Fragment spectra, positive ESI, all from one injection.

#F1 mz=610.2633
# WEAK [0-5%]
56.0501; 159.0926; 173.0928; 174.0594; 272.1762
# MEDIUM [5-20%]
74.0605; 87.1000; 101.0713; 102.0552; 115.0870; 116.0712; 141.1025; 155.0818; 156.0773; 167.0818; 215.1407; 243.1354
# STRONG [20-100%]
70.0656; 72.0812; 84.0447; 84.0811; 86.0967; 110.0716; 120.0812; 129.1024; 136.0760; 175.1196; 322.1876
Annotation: Likely formula C26H39N7O8S ([M+H]+, ion C26H40N7O8S+). Class: Polypeptides. (p = 0.95). Retention 2.9 min.
Structure candidates for C26H39N7O8S [M+H]+, most likely first: CSCCC(NC(C)=O)C(=O)NC(CC(=O)O)C(=O)NC(Cc1ccccc1)C(=O)NC(CCCNC(=N)N)C(=O)O (in silico), p=0.23; something else, p=0.77
Peaks: m/z 272.1762 C16H22N3O+; m/z 175.1196 C6H15N4O2+; m/z 174.0594 C7H12NO2S+; m/z 173.0928 C7H13N2O3+; m/z 167.0818 C8H11N2O2+; m/z 159.0926 C10H11N2+; m/z 156.0773 C6H10N3O2+; m/z 155.0818 C7H11N2O2+; m/z 141.1025 C7H13N2O+; m/z 136.0760 C8H10NO+; m/z 129.1024 C6H13N2O+; m/z 120.0812 C8H10N+; m/z 116.0712 C5H10NO2+; m/z 115.0870 C5H11N2O+; m/z 110.0716 C5H8N3+; m/z 102.0552 C4H8NO2+; m/z 101.0713 C4H9N2O+; m/z 86.0967 C5H12N+; m/z 84.0811 C5H10N+; m/z 84.0447 C4H6NO+; m/z 74.0605 C3H8NO+; m/z 72.0812 C4H10N+; m/z 70.0656 C4H8N+; m/z 56.0501 C3H6N+

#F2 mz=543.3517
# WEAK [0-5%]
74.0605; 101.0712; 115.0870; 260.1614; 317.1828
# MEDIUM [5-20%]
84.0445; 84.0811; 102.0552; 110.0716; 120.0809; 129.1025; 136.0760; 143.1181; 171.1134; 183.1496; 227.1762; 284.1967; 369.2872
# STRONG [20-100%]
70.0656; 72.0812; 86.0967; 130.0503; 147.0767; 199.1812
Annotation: Likely formula C25H46N6O7 ([M+H]+, ion C25H47N6O7+). (p = 0.95). Retention 2.9 min.
Peaks: m/z 369.2872 C19H37N4O3+ (C6H10N2O4 lost); m/z 284.1967 C14H26N3O3+; m/z 227.1762 C12H23N2O2+; m/z 199.1812 C11H23N2O+; m/z 183.1496 C10H19N2O+; m/z 171.1134 C8H15N2O2+; m/z 147.0767 C5H11N2O3+; m/z 143.1181 C7H15N2O+; m/z 136.0760 C8H10NO+; m/z 130.0503 C5H8NO3+; m/z 129.1025 C6H13N2O+; m/z 120.0809 C8H10N+; m/z 115.0870 C5H11N2O+; m/z 110.0716 C5H8N3+; m/z 102.0552 C4H8NO2+; m/z 101.0712 C4H9N2O+; m/z 86.0967 C5H12N+; m/z 84.0811 C5H10N+; m/z 84.0445 C4H6NO+; m/z 74.0605 C3H8NO+; m/z 72.0812 C4H10N+; m/z 70.0656 C4H8N+

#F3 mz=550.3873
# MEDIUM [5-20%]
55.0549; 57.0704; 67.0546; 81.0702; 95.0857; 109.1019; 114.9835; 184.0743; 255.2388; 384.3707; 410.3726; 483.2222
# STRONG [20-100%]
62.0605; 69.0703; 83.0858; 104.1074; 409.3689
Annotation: Composition C28H57NO7P+; not identified further. Class: Glycerophospholipids. (p = 1.00). Retention 7.9 min.
Peaks: m/z 409.3689 C26H49O3+ (C2H8NO4P lost); m/z 184.0743 C5H15NO4P+; m/z 109.1019 C8H13+; m/z 104.1074 C5H14NO+; m/z 95.0857 C7H11+; m/z 83.0858 C6H11+; m/z 81.0702 C6H9+; m/z 69.0703 C5H9+; m/z 67.0546 C5H7+; m/z 62.0605 C2H8NO+; m/z 57.0704 C4H9+; m/z 55.0549 C4H7+

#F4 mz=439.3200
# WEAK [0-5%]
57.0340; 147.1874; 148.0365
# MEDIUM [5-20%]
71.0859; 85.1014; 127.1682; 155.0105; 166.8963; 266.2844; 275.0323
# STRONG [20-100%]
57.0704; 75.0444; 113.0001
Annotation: Likely formula C22H47O6P ([M+H]+, ion C22H48O6P+). Class: Glycerophospholipids. (p = 0.96). Retention 7.1 min.
Structure candidates for C22H47O6P [M+H]+, most likely first: mLPA(O-18:0), CCCCCCCCCCCCCCCCCCOCC(O)COP(=O)(O)OC, p=0.59; something else, p=0.41
Peaks: m/z 155.0105 C3H8O5P+; m/z 113.0001 CH6O4P+; m/z 85.1014 C6H13+; m/z 75.0444 C3H7O2+; m/z 71.0859 C5H11+; m/z 57.0704 C4H9+; m/z 57.0340 C3H5O+

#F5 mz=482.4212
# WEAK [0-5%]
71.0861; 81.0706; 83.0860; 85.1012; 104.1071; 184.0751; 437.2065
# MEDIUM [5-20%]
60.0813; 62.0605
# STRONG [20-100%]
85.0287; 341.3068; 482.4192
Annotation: Composition C29H56NO4+; not identified further. Class: Fatty Acyls. (p = 0.98). Retention 7.9 min.
Peaks: m/z 482.4192 C29H56NO4+ (precursor); m/z 341.3068 C21H41O3+ (C8H15NO lost); m/z 85.1012 C6H13+; m/z 85.0287 C4H5O2+; m/z 62.0605 C2H8NO+; m/z 60.0813 C3H10N+

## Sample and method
Sample origin: Mus musculus
MS platform: Q Exactive
Preparation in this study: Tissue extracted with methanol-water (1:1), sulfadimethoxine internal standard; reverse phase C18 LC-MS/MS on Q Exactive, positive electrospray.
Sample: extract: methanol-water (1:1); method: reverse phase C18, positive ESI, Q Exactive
Title: ABX 3D Mouse Plates 1-16
Accession: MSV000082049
